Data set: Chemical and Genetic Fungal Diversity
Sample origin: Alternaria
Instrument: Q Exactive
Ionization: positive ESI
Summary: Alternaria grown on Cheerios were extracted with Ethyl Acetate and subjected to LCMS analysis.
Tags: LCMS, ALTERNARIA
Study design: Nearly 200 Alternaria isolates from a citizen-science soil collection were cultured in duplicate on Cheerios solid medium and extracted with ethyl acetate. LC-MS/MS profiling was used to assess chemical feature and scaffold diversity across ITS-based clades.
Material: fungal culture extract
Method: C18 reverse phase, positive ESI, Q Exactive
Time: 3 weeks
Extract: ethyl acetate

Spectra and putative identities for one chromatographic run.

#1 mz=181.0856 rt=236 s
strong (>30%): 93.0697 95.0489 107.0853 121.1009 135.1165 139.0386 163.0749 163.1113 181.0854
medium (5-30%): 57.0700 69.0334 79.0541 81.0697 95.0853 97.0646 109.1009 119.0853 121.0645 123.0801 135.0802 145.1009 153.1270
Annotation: The ion is C10H13O3+. Confidence 1.00.
Peaks: 181.0854 = precursor; 163.0749 = C10H11O2+ (loss of H2O); 139.0386 = C7H7O3+ (loss of C3H6); 135.0802 = C9H11O+ (loss of CH2O2); 123.0801 = C8H11O+ (loss of C2H2O2); 121.0645 = C8H9O+ (loss of C2H4O2); 119.0853 = C9H11+ (loss of CH2O3); 109.1009 = C8H13+ (loss of C2O3); 107.0853 = C8H11+ (loss of C2H2O3); 97.0646 = C6H9O+ (loss of C4H4O2); 95.0853 = C7H11+ (loss of C3H2O3); 95.0489 = C6H7O+ (loss of C4H6O2); 93.0697 = C7H9+ (loss of C3H4O3); 81.0697 = C6H9+; 79.0541 = C6H7+; 69.0334 = C4H5O+; 57.0700 = C4H9+

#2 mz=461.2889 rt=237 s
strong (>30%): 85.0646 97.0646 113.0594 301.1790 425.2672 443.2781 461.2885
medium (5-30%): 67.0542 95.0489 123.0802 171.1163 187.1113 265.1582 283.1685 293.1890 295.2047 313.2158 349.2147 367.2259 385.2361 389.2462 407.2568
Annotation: The ion is C27H41O6+. Confidence 1.00.
Peaks: 461.2885 = precursor; 443.2781 = C27H39O5+ (loss of H2O); 425.2672 = C27H37O4+ (loss of 2 H2O); 407.2568 = C27H35O3+ (loss of 3 H2O); 389.2462 = C27H33O2+ (loss of H8O4); 385.2361 = C24H33O4+ (loss of C3H8O2); 367.2259 = C24H31O3+ (loss of C3H10O3); 349.2147 = C24H29O2+; 313.2158 = C21H29O2+; 301.1790 = C19H25O3+; 295.2047 = C21H27O+; 283.1685 = C19H23O2+; 187.1113 = C13H15O+; 171.1163 = C13H15+; 123.0802 = C8H11O+; 113.0594 = C6H9O2+; 97.0646 = C6H9O+; 95.0489 = C6H7O+; 85.0646 = C5H9O+; 67.0542 = C5H7+

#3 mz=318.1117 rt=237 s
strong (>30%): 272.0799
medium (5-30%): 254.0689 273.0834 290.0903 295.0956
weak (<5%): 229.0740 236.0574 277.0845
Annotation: Unassigned.

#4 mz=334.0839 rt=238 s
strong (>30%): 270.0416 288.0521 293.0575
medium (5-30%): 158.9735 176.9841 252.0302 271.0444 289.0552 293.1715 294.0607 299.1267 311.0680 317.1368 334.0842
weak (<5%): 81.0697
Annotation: Not annotated.

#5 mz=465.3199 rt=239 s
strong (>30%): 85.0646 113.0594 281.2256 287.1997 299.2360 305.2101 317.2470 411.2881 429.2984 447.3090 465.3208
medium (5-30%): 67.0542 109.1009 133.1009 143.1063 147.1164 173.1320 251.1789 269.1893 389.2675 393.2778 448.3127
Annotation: The ion is C27H45O6+. Confidence 1.00.
Peaks: 465.3208 = precursor; 447.3090 = C27H43O5+ (loss of H2O); 429.2984 = C27H41O4+ (loss of 2 H2O); 411.2881 = C27H39O3+ (loss of 3 H2O); 393.2778 = C27H37O2+ (loss of H8O4); 389.2675 = C24H37O4+ (loss of C3H8O2); 317.2470 = C21H33O2+; 305.2101 = C19H29O3+; 299.2360 = C21H31O+; 287.1997 = C19H27O2+; 251.1789 = C19H23+; 173.1320 = C13H17+; 147.1164 = C11H15+; 143.1063 = C8H15O2+; 133.1009 = C10H13+; 113.0594 = C6H9O2+; 109.1009 = C8H13+; 85.0646 = C5H9O+; 67.0542 = C5H7+

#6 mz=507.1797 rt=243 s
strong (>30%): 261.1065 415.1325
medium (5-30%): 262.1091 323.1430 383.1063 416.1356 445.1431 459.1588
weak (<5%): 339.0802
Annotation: No confident match or formula.

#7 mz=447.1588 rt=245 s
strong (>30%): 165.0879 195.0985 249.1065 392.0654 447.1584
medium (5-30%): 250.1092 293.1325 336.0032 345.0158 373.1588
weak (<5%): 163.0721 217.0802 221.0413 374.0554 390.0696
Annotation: Unknown.

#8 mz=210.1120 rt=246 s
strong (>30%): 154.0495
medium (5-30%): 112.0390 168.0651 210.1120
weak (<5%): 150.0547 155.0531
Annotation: Likely formula C11H15NO3 ([M+H]+, ion C11H16NO3+). Confidence 0.88.
Peaks: 210.1120 = precursor; 168.0651 = C8H10NO3+ (loss of C3H6); 154.0495 = C7H8NO3+ (loss of C4H8); 150.0547 = C8H8NO2+ (loss of C3H8O); 112.0390 = C5H6NO2+ (loss of C6H10O)

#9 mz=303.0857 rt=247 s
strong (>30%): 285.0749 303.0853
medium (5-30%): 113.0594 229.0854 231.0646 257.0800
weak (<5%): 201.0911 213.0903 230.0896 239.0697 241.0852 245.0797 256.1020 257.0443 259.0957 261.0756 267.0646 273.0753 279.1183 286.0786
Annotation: Likely formula C16H14O6 ([M+H]+, ion C16H15O6+). Confidence 0.91.
Peaks: 303.0853 = precursor; 285.0749 = C16H13O5+ (loss of H2O); 273.0753 = C15H13O5+ (loss of CH2O); 267.0646 = C16H11O4+ (loss of 2 H2O); 261.0756 = C14H13O5+ (loss of C2H2O); 259.0957 = C15H15O4+ (loss of CO2); 257.0800 = C15H13O4+ (loss of CH2O2); 257.0443 = C14H9O5+ (loss of C2H6O); 241.0852 = C15H13O3+ (loss of CH2O3); 231.0646 = C13H11O4+ (loss of C3H4O2); 229.0854 = C14H13O3+ (loss of C2H2O3); 213.0903 = C14H13O2+ (loss of C2H2O4); 113.0594 = C6H9O2+

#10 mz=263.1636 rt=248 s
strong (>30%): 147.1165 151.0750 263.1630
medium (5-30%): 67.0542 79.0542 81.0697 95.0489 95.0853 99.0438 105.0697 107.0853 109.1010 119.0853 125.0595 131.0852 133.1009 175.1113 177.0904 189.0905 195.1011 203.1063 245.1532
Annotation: The ion is C16H23O3+. Confidence 1.00.
Chance of each structure for C16H24O4 [M+H-H2O]+: CC1CCCC=CC2CC(O)CC2C(O)C=CC(=O)O1: 0.28; none of these: 0.72
Peaks: 263.1630 = precursor; 245.1532 = C16H21O2+ (loss of H2O); 203.1063 = C13H15O2+ (loss of C3H8O); 195.1011 = C11H15O3+ (loss of C5H8); 189.0905 = C12H13O2+ (loss of C4H10O); 177.0904 = C11H13O2+ (loss of C5H10O); 175.1113 = C12H15O+ (loss of C4H8O2); 151.0750 = C9H11O2+; 147.1165 = C11H15+; 133.1009 = C10H13+; 131.0852 = C10H11+; 125.0595 = C7H9O2+; 119.0853 = C9H11+; 109.1010 = C8H13+; 107.0853 = C8H11+; 105.0697 = C8H9+; 99.0438 = C5H7O2+; 95.0853 = C7H11+; 95.0489 = C6H7O+; 81.0697 = C6H9+; 79.0542 = C6H7+; 67.0542 = C5H7+

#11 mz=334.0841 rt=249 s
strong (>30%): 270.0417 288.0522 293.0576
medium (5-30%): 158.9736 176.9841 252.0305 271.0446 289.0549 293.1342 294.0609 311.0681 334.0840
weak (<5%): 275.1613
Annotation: Not annotated.

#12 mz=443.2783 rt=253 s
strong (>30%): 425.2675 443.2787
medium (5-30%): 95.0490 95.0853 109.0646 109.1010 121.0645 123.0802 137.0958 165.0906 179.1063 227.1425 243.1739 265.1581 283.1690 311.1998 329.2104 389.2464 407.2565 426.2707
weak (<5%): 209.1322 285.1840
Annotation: The ion is C27H39O5+. Confidence 1.00.
Peaks: 443.2787 = precursor; 425.2675 = C27H37O4+ (loss of H2O); 407.2565 = C27H35O3+ (loss of 2 H2O); 389.2464 = C27H33O2+ (loss of 3 H2O); 329.2104 = C21H29O3+; 311.1998 = C21H27O2+; 283.1690 = C19H23O2+; 265.1581 = C19H21O+; 243.1739 = C17H23O+; 227.1425 = C16H19O+; 209.1322 = C16H17+; 179.1063 = C11H15O2+; 165.0906 = C10H13O2+; 137.0958 = C9H13O+; 123.0802 = C8H11O+; 121.0645 = C8H9O+; 109.1010 = C8H13+; 109.0646 = C7H9O+; 95.0853 = C7H11+; 95.0490 = C6H7O+

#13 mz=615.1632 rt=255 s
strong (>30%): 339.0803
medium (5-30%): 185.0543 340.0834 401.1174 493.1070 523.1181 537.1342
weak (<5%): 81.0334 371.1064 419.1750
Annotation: Unassigned.

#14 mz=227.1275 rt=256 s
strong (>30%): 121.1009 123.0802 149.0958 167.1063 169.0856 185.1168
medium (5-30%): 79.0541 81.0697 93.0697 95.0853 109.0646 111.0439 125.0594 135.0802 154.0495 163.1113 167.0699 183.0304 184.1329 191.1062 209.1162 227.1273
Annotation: The ion is C12H19O4+. Confidence 1.00.
Peaks: 227.1273 = precursor; 209.1162 = C12H17O3+ (loss of H2O); 191.1062 = C12H15O2+ (loss of 2 H2O); 185.1168 = C10H17O3+ (loss of C2H2O); 169.0856 = C9H13O3+ (loss of C3H6O); 167.1063 = C10H15O2+ (loss of C2H4O2); 167.0699 = C9H11O3+ (loss of C3H8O); 163.1113 = C11H15O+ (loss of CH2O2 + H2O); 149.0958 = C10H13O+ (loss of C2H6O3); 135.0802 = C9H11O+ (loss of C3H8O3); 125.0594 = C7H9O2+; 123.0802 = C8H11O+; 111.0439 = C6H7O2+; 109.0646 = C7H9O+; 95.0853 = C7H11+; 93.0697 = C7H9+; 81.0697 = C6H9+; 79.0541 = C6H7+

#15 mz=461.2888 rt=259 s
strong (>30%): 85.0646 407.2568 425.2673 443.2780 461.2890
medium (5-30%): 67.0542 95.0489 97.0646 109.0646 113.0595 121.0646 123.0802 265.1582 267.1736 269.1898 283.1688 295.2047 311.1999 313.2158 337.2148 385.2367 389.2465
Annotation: The ion is C27H41O6+. Confidence 1.00.
Peaks: 461.2890 = precursor; 443.2780 = C27H39O5+ (loss of H2O); 425.2673 = C27H37O4+ (loss of 2 H2O); 407.2568 = C27H35O3+ (loss of 3 H2O); 389.2465 = C27H33O2+ (loss of H8O4); 385.2367 = C24H33O4+ (loss of C3H8O2); 313.2158 = C21H29O2+; 311.1999 = C21H27O2+; 295.2047 = C21H27O+; 283.1688 = C19H23O2+; 269.1898 = C19H25O+; 267.1736 = C19H23O+; 123.0802 = C8H11O+; 121.0646 = C8H9O+; 113.0595 = C6H9O2+; 109.0646 = C7H9O+; 97.0646 = C6H9O+; 95.0489 = C6H7O+; 85.0646 = C5H9O+; 67.0542 = C5H7+

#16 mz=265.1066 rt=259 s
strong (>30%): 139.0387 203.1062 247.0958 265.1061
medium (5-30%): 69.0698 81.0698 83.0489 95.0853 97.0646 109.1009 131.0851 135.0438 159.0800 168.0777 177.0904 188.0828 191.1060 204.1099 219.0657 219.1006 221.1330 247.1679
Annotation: The ion is C14H17O5+. Confidence 1.00.
Peaks: 265.1061 = precursor; 247.0958 = C14H15O4+ (loss of H2O); 219.1006 = C13H15O3+ (loss of CH2O2); 203.1062 = C13H15O2+ (loss of CH2O3); 191.1060 = C12H15O2+ (loss of C2H2O3); 177.0904 = C11H13O2+ (loss of C3H4O3); 159.0800 = C11H11O+; 139.0387 = C7H7O3+; 135.0438 = C8H7O2+; 131.0851 = C10H11+; 109.1009 = C8H13+; 97.0646 = C6H9O+; 95.0853 = C7H11+; 83.0489 = C5H7O+; 81.0698 = C6H9+; 69.0698 = C5H9+

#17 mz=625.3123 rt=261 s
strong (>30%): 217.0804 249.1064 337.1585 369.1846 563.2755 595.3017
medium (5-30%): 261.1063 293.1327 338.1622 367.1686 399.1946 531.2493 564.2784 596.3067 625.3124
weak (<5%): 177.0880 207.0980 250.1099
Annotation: No confident match or formula.

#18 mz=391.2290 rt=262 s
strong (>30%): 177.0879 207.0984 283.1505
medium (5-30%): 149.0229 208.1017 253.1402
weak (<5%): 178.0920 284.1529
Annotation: [M+H]+, C15H30N6O6, COCN(COC)c1nc(N(COC)COC)nc(N(COC)COC)n1, Hexa(methoxymethyl)melamine [level 2]. Compound class: Organonitrogen compounds.
Peaks: 207.0984 = C8H11N6O+; 177.0879 = C7H9N6+

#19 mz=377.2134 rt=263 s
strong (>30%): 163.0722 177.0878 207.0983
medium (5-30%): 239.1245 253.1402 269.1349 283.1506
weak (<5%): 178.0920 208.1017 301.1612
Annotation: [M+H]+ of C14H28N6O6; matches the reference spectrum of COCN(CO)c1nc(N(COC)COC)nc(N(COC)COC)n1.
Peaks: 301.1612 = C11H21N6O4+ (loss of C3H8O2); 283.1506 = C11H19N6O3+ (loss of C3H10O3); 207.0983 = C8H11N6O+; 177.0878 = C7H9N6+; 163.0722 = C6H7N6+

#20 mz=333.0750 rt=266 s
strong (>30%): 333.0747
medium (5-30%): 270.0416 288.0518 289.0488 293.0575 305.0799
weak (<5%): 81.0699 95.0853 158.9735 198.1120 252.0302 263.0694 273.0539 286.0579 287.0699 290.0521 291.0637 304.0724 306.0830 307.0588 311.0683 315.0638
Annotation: The ion is C20H13O5+. Confidence 0.99.
Chance of each structure for C20H12O5 [M+H]+: O=C1CCC(O)=c2c1c(O)cc1c3ccc(O)c4c3-c(ccc4=O)c21: 0.22; 1,4,9-trihydroxy-1,2-dihydroperylene-3,10-dione, O=c1ccc2c3c(c4ccc(O)c5c(=O)ccc2c45)C(O)CC(O)=c13: 0.20; Halenaquinone, CC12CCC(=O)c3coc(c31)C(=O)c1cc3c(cc12)C(=O)C=CC3=O: 0.07; none of these: 0.51
Peaks: 333.0747 = precursor; 315.0638 = C20H11O4+ (loss of H2O); 307.0588 = C18H11O5+ (loss of C2H2); 305.0799 = C19H13O4+ (loss of CO); 304.0724 = C19H12O4+•; 291.0637 = C18H11O4+ (loss of C2H2O); 287.0699 = C19H11O3+ (loss of CH2O2); 263.0694 = C17H11O3+ (loss of C3H2O2)

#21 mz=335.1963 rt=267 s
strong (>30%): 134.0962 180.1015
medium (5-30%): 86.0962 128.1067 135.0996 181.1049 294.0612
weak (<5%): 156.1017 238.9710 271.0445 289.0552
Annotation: Likely formula C18H26N2O4 ([M+H]+, ion C18H27N2O4+). Confidence 0.99.
Chance of each structure for C18H26N2O4 [M+H]+: Simplicilliumtide H, CCC(C)C(NC(C)=O)C(=O)N(C)C(Cc1ccccc1)C(=O)O: 0.24; CC(=O)NC(CC(C)C)C(=O)N(C)C(Cc1ccccc1)C(=O)O (in silico): 0.06; none of these: 0.70
Peaks: 180.1015 = C10H14NO2+; 156.1017 = C8H14NO2+; 134.0962 = C9H12N+; 128.1067 = C7H14NO+; 86.0962 = C5H12N+

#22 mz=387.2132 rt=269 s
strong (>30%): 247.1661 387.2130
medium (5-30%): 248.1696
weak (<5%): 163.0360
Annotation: Likely formula C21H32O5 ([M+Na]+, ion C21H32NaO5+). Confidence 0.98.
Chance of each structure for C21H32O5 [M+Na]+: Talarolutin B, CC1CC(=O)C2=C(O1)OC1(C)CCC3C(C)(C)C(O)CC(O)C3(C)C1C2: 0.22; Tricycloalternarene 6a, CC(CCC(O)C(C)(C)O)C1=CCC2(C)OC3=C(CC12)C(=O)CCC3O: 0.11; Tricycloalternarene E, CC(CO)CCCC(C)C1=CCC2(C)OC3=C(CC12O)C(=O)C(O)CC3: 0.11; Tricycloalternarene 6b, CC(CCC(O)C(C)(C)O)C1=CCC2(C)OC3=C(CC12)C(=O)C(O)CC3: 0.08; none of these: 0.48
Peaks: 387.2130 = precursor; 247.1661 = C14H24NaO2+; 163.0360 = C7H8NaO3+

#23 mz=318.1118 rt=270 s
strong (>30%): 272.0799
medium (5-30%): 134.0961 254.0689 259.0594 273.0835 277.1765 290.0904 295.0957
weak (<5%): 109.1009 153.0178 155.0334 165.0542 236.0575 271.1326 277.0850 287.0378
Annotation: Unknown.

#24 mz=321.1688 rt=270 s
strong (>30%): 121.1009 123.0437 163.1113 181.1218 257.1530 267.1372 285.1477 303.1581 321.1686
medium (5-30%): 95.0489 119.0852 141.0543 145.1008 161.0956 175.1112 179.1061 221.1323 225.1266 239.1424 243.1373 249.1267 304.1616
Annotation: Likely formula C18H24O5 ([M+H]+, ion C18H25O5+). Confidence 0.97.
Chance of each structure for C18H24O5 [M+H]+: CC12CCC3C(CCC4(O)C(O)C(=O)C=CC34O)C1CCC2=O: 0.04; Tricycloalternarene L, CC(CCC(=O)O)C1=CCC2(C)OC3=C(CC12)C(=O)CCC3O: 0.03; Tricycloalternarene a, CC(CCC(=O)O)C1=CCC2(C)OC3=C(CC12)C(=O)C(O)CC3: 0.03; none of these: 0.90
Peaks: 321.1686 = precursor; 303.1581 = C18H23O4+ (loss of H2O); 285.1477 = C18H21O3+ (loss of 2 H2O); 267.1372 = C18H19O2+ (loss of 3 H2O); 257.1530 = C17H21O2+ (loss of CH2O2 + H2O); 249.1267 = C18H17O+ (loss of H8O4); 243.1373 = C16H19O2+ (loss of C2H6O3); 239.1424 = C17H19O+ (loss of CH6O4); 225.1266 = C16H17O+ (loss of C2H8O4); 221.1323 = C17H17+; 181.1218 = C11H17O2+; 179.1061 = C11H15O2+; 175.1112 = C12H15O+; 163.1113 = C11H15O+; 161.0956 = C11H13O+; 145.1008 = C11H13+; 141.0543 = C7H9O3+; 123.0437 = C7H7O2+; 119.0852 = C9H11+; 95.0489 = C6H7O+

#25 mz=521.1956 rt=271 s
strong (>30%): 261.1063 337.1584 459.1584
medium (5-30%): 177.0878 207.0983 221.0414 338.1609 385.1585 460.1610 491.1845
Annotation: No confident match or formula.
